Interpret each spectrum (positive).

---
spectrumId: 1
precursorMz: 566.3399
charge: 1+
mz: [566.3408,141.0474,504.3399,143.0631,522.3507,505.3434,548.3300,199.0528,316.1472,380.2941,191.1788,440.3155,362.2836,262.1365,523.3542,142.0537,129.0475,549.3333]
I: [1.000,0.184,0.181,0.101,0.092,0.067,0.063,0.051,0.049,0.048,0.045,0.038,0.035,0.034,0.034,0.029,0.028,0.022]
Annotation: Formula only (level 4): ion C34H49NO4P+; adduct uncertain. Retention 484 s.
Annotated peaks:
548.3300 = C34H47NO3P+ loss of H2O
566.3408 = C34H49NO4P+ precursor

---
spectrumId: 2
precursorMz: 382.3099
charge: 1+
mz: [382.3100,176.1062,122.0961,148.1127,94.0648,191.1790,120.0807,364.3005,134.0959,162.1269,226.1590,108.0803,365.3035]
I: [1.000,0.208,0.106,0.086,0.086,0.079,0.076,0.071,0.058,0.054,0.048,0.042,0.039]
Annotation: Composition C26H40NO+; not identified further. Estimated probability 0.98. Retention 477 s.
Annotated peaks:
94.0648 = C6H8N+
108.0803 = C7H10N+
120.0807 = C8H10N+
122.0961 = C8H12N+
134.0959 = C9H12N+
148.1127 = C10H14N+
162.1269 = C11H16N+
176.1062 = C11H14NO+
226.1590 = C16H20N+
364.3005 = C26H38N+ loss of H2O
382.3100 = C26H40NO+ precursor

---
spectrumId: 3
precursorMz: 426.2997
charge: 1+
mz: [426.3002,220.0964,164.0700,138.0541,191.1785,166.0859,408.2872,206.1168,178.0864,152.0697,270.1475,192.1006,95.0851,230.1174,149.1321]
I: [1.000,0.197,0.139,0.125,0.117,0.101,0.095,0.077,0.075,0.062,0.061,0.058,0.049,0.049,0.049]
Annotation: Likely formula C27H39NO3 ([M+H]+, ion C27H40NO3+). Estimated probability 0.79. Retention 450 s.
Annotated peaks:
95.0851 = C7H11+
138.0541 = C7H8NO2+
149.1321 = C11H17+
152.0697 = C8H10NO2+
164.0700 = C9H10NO2+
166.0859 = C9H12NO2+
178.0864 = C10H12NO2+
192.1006 = C11H14NO2+
206.1168 = C12H16NO2+
220.0964 = C12H14NO3+
230.1174 = C14H16NO2+
270.1475 = C17H20NO2+
408.2872 = C27H38NO2+ loss of H2O
426.3002 = C27H40NO3+ precursor

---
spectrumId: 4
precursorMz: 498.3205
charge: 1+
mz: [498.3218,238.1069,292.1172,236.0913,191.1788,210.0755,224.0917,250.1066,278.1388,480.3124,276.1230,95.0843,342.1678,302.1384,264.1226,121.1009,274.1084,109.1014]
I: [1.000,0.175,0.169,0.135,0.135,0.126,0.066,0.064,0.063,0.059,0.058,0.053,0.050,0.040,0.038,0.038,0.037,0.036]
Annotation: Tentative composition C30H44NO5+. Estimated probability 0.67. Retention 455 s.
Annotated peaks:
95.0843 = C7H11+
109.1014 = C8H13+
121.1009 = C9H13+
210.0755 = C10H12NO4+
224.0917 = C11H14NO4+
236.0913 = C12H14NO4+
238.1069 = C12H16NO4+
250.1066 = C13H16NO4+
264.1226 = C14H18NO4+
274.1084 = C15H16NO4+
276.1230 = C15H18NO4+
278.1388 = C15H20NO4+
292.1172 = C15H18NO5+
302.1384 = C17H20NO4+
342.1678 = C20H24NO4+
480.3124 = C30H42NO4+ loss of H2O
498.3218 = C30H44NO5+ precursor

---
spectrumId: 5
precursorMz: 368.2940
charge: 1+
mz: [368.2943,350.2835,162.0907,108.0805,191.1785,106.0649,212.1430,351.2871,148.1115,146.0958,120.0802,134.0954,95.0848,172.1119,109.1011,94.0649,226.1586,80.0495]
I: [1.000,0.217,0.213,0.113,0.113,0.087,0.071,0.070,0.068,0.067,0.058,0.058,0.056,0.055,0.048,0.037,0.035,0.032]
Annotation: Likely formula C25H37NO ([M+H]+, ion C25H38NO+). Estimated probability 0.85. Retention 458 s.
Candidates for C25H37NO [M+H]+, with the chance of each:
CC1(C)CCCC2(C)C1CCC1(C)C3CCc4c[nH]cc4C3(C)C(=O)CC21 (in silico) 13%
none of these 87%
Annotated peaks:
80.0495 = C5H6N+
94.0649 = C6H8N+
95.0848 = C7H11+
106.0649 = C7H8N+
108.0805 = C7H10N+
109.1011 = C8H13+
120.0802 = C8H10N+
134.0954 = C9H12N+
146.0958 = C10H12N+
148.1115 = C10H14N+
162.0907 = C10H12NO+
172.1119 = C12H14N+
212.1430 = C15H18N+
226.1586 = C16H20N+
350.2835 = C25H36N+ loss of H2O
368.2943 = C25H38NO+ precursor

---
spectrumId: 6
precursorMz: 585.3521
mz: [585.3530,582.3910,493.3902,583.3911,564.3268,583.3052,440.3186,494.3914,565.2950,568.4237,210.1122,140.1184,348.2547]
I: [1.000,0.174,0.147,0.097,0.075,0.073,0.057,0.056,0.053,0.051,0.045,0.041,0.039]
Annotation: Unknown. Retention 449 s.

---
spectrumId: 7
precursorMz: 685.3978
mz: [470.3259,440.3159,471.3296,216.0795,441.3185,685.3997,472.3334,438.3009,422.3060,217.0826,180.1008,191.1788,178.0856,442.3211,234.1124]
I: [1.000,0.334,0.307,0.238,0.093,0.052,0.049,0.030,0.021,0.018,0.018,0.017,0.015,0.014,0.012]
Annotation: Unknown. Retention 479 s.

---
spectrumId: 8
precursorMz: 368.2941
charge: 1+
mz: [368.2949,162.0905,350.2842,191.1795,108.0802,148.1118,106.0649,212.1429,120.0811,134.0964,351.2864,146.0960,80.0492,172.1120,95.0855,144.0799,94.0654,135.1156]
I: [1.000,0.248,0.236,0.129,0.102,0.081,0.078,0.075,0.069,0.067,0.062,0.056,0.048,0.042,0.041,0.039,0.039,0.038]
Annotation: Likely formula C25H37NO ([M+H]+, ion C25H38NO+). Estimated probability 0.85. Retention 461 s.
Candidates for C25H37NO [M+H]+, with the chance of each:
CC1(C)CCCC2(C)C1CCC1(C)C3CCc4c[nH]cc4C3(C)C(=O)CC21 (in silico) 13%
none of these 87%
Annotated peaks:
80.0492 = C5H6N+
94.0654 = C6H8N+
95.0855 = C7H11+
106.0649 = C7H8N+
108.0802 = C7H10N+
120.0811 = C8H10N+
134.0964 = C9H12N+
135.1156 = C10H15+
144.0799 = C10H10N+
146.0960 = C10H12N+
148.1118 = C10H14N+
162.0905 = C10H12NO+
172.1120 = C12H14N+
212.1429 = C15H18N+
350.2842 = C25H36N+ loss of H2O
368.2949 = C25H38NO+ precursor

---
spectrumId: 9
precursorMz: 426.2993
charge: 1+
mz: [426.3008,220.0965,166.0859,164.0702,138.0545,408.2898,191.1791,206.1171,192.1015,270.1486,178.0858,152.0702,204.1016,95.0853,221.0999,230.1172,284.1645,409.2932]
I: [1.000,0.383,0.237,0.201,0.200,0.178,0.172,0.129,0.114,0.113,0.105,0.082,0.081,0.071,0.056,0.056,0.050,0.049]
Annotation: Composition C27H40NO3+; not identified further. Estimated probability 0.99. Retention 459 s.
Annotated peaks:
95.0853 = C7H11+
138.0545 = C7H8NO2+
152.0702 = C8H10NO2+
164.0702 = C9H10NO2+
166.0859 = C9H12NO2+
178.0858 = C10H12NO2+
192.1015 = C11H14NO2+
204.1016 = C12H14NO2+
206.1171 = C12H16NO2+
220.0965 = C12H14NO3+
230.1172 = C14H16NO2+
270.1486 = C17H20NO2+
284.1645 = C18H22NO2+
408.2898 = C27H38NO2+ loss of H2O
426.3008 = C27H40NO3+ precursor

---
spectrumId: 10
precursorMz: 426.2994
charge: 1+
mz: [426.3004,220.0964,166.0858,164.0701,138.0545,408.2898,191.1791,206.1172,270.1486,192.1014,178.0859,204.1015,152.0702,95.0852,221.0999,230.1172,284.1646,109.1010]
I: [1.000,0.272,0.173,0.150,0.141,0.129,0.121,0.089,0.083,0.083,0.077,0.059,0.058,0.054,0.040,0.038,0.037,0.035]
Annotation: Composition C27H40NO3+; not identified further. Estimated probability 0.99. Retention 458 s.
Annotated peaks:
95.0852 = C7H11+
109.1010 = C8H13+
138.0545 = C7H8NO2+
152.0702 = C8H10NO2+
164.0701 = C9H10NO2+
166.0858 = C9H12NO2+
178.0859 = C10H12NO2+
192.1014 = C11H14NO2+
204.1015 = C12H14NO2+
206.1172 = C12H16NO2+
220.0964 = C12H14NO3+
230.1172 = C14H16NO2+
270.1486 = C17H20NO2+
284.1646 = C18H22NO2+
408.2898 = C27H38NO2+ loss of H2O
426.3004 = C27H40NO3+ precursor

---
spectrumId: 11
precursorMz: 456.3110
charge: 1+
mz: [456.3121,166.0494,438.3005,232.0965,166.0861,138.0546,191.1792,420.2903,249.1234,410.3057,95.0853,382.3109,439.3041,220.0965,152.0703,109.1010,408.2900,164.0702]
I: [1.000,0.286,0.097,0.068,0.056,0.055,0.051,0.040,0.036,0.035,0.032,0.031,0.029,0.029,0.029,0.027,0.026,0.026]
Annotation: Composition C28H42NO4+; not identified further. Estimated probability 0.96. Retention 480 s.
Annotated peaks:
95.0853 = C7H11+
109.1010 = C8H13+
138.0546 = C7H8NO2+
152.0703 = C8H10NO2+
164.0702 = C9H10NO2+
166.0494 = C8H8NO3+
166.0861 = C9H12NO2+
220.0965 = C12H14NO3+
232.0965 = C13H14NO3+
382.3109 = C26H40NO+ loss of C2H2O3
408.2900 = C27H38NO2+ loss of CH4O2
410.3057 = C27H40NO2+ loss of CH2O2
420.2903 = C28H38NO2+ loss of 2 H2O
438.3005 = C28H40NO3+ loss of H2O
456.3121 = C28H42NO4+ precursor

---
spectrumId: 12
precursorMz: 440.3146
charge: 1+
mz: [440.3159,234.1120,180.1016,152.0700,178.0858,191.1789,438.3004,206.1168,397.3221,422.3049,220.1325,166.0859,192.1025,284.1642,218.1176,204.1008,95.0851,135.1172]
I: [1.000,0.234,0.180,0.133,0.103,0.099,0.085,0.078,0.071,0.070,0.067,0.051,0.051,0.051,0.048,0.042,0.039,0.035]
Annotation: Composition C28H42NO3+; not identified further. Estimated probability 0.99. Retention 465 s.
Annotated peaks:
95.0851 = C7H11+
135.1172 = C10H15+
152.0700 = C8H10NO2+
166.0859 = C9H12NO2+
178.0858 = C10H12NO2+
180.1016 = C10H14NO2+
192.1025 = C11H14NO2+
204.1008 = C12H14NO2+
206.1168 = C12H16NO2+
218.1176 = C13H16NO2+
220.1325 = C13H18NO2+
234.1120 = C13H16NO3+
284.1642 = C18H22NO2+
422.3049 = C28H40NO2+ loss of H2O
440.3159 = C28H42NO3+ precursor

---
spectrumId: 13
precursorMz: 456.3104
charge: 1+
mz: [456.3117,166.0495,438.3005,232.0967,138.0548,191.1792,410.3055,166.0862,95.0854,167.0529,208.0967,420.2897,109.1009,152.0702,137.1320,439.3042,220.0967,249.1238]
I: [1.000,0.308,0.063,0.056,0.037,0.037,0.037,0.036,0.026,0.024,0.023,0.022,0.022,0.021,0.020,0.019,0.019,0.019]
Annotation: Composition C28H42NO4+; not identified further. Estimated probability 0.96. Retention 482 s.
Annotated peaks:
95.0854 = C7H11+
109.1009 = C8H13+
137.1320 = C10H17+
138.0548 = C7H8NO2+
152.0702 = C8H10NO2+
166.0495 = C8H8NO3+
166.0862 = C9H12NO2+
208.0967 = C11H14NO3+
220.0967 = C12H14NO3+
232.0967 = C13H14NO3+
410.3055 = C27H40NO2+ loss of CH2O2
420.2897 = C28H38NO2+ loss of 2 H2O
438.3005 = C28H40NO3+ loss of H2O
456.3117 = C28H42NO4+ precursor

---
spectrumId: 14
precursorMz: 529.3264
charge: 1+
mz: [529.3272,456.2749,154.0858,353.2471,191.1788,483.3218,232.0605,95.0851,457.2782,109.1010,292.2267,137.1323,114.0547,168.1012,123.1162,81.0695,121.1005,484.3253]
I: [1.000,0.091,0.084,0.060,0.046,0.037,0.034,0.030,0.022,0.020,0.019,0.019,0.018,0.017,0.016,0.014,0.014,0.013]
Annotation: Likely formula C30H44N2O6 ([M+H]+, ion C30H45N2O6+). Estimated probability 0.93. Retention 458 s.
Annotated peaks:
81.0695 = C6H9+
95.0851 = C7H11+
109.1010 = C8H13+
114.0547 = C5H8NO2+
121.1005 = C9H13+
123.1162 = C9H15+
137.1323 = C10H17+
154.0858 = C8H12NO2+
168.1012 = C9H14NO2+
232.0605 = C12H10NO4+
292.2267 = C18H30NO2+
353.2471 = C24H33O2+
456.2749 = C27H38NO5+ loss of C3H7NO
483.3218 = C29H43N2O4+ loss of CH2O2
529.3272 = C30H45N2O6+ precursor

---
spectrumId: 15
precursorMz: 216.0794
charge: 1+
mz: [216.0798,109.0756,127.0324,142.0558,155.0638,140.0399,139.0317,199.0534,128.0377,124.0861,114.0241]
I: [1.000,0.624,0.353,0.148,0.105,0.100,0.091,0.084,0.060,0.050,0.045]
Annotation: Tentative composition C8H14N3O2S+. Likely class: Carboxylic acids and derivatives. Estimated probability 0.82. Retention 480 s.
Annotated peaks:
109.0756 = C6H9N2+
124.0861 = C6H10N3+ loss of C2H4O2S
127.0324 = C5H7N2S+ loss of C3H7NO2
139.0317 = C6H7N2S+ loss of C2H7NO2
155.0638 = C7H11N2S+ loss of CH3NO2
199.0534 = C8H11N2O2S+ loss of NH3
216.0798 = C8H14N3O2S+ precursor

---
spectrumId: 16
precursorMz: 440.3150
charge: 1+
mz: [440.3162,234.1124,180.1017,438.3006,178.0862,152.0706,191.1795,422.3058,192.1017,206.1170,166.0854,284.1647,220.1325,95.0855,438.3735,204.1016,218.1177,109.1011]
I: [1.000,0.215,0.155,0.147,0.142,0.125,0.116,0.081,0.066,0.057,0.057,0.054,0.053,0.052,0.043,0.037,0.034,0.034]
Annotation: Composition C28H42NO3+; not identified further. Estimated probability 1.00. Retention 469 s.
Annotated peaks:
95.0855 = C7H11+
109.1011 = C8H13+
152.0706 = C8H10NO2+
166.0854 = C9H12NO2+
178.0862 = C10H12NO2+
180.1017 = C10H14NO2+
192.1017 = C11H14NO2+
204.1016 = C12H14NO2+
206.1170 = C12H16NO2+
218.1177 = C13H16NO2+
220.1325 = C13H18NO2+
234.1124 = C13H16NO3+
284.1647 = C18H22NO2+
422.3058 = C28H40NO2+ loss of H2O
440.3162 = C28H42NO3+ precursor

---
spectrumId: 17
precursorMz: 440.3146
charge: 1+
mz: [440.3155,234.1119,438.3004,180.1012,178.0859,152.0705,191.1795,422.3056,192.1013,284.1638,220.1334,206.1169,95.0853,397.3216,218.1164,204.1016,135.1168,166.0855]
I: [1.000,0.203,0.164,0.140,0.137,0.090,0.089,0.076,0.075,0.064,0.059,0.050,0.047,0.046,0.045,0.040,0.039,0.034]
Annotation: Composition C28H42NO3+; not identified further. Estimated probability 0.99. Retention 467 s.
Annotated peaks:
95.0853 = C7H11+
135.1168 = C10H15+
152.0705 = C8H10NO2+
166.0855 = C9H12NO2+
178.0859 = C10H12NO2+
180.1012 = C10H14NO2+
192.1013 = C11H14NO2+
204.1016 = C12H14NO2+
206.1169 = C12H16NO2+
218.1164 = C13H16NO2+
220.1334 = C13H18NO2+
234.1119 = C13H16NO3+
284.1638 = C18H22NO2+
422.3056 = C28H40NO2+ loss of H2O
440.3155 = C28H42NO3+ precursor

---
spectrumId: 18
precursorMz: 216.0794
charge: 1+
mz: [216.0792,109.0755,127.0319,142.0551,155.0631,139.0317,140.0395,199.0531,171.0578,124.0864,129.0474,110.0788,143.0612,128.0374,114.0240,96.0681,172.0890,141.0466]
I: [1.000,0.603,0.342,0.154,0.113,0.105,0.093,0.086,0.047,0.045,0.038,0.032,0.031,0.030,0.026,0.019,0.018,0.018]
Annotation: Tentative composition C8H14N3O2S+. Likely class: Carboxylic acids and derivatives. Estimated probability 0.82. Retention 477 s.
Annotated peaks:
109.0755 = C6H9N2+
124.0864 = C6H10N3+ loss of C2H4O2S
127.0319 = C5H7N2S+ loss of C3H7NO2
129.0474 = C5H9N2S+ loss of C3H5NO2
139.0317 = C6H7N2S+ loss of C2H7NO2
155.0631 = C7H11N2S+ loss of CH3NO2
171.0578 = C7H11N2OS+ loss of CH3NO
199.0531 = C8H11N2O2S+ loss of NH3
216.0792 = C8H14N3O2S+ precursor

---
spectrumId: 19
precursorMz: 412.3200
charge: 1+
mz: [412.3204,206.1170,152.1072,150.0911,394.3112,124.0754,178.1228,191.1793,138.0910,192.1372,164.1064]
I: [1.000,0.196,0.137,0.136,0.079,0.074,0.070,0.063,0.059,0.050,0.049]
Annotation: Composition C27H42NO2+; not identified further. Estimated probability 1.00. Retention 457 s.
Annotated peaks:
124.0754 = C7H10NO+
138.0910 = C8H12NO+
150.0911 = C9H12NO+
152.1072 = C9H14NO+
164.1064 = C10H14NO+
178.1228 = C11H16NO+
192.1372 = C12H18NO+
206.1170 = C12H16NO2+
394.3112 = C27H40NO+ loss of H2O
412.3204 = C27H42NO2+ precursor

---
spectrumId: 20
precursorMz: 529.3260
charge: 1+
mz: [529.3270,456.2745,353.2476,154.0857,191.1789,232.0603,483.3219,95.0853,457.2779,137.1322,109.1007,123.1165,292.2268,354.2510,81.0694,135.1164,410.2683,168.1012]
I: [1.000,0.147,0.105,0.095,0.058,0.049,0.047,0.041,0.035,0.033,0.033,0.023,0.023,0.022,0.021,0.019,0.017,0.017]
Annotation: Likely formula C30H44N2O6 ([M+H]+, ion C30H45N2O6+). Estimated probability 0.93. Retention 454 s.
Annotated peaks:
81.0694 = C6H9+
95.0853 = C7H11+
109.1007 = C8H13+
123.1165 = C9H15+
135.1164 = C10H15+
137.1322 = C10H17+
154.0857 = C8H12NO2+
168.1012 = C9H14NO2+
232.0603 = C12H10NO4+
292.2268 = C18H30NO2+
353.2476 = C24H33O2+
410.2683 = C26H36NO3+
456.2745 = C27H38NO5+ loss of C3H7NO
483.3219 = C29H43N2O4+ loss of CH2O2
529.3270 = C30H45N2O6+ precursor

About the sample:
Source: Hyrtios (sponge)
Setting: Solomon Islands
Material: frozen sponge tissue
Method: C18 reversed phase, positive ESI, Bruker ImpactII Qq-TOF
Extract: dichloromethane-methanol (1:1)
Title: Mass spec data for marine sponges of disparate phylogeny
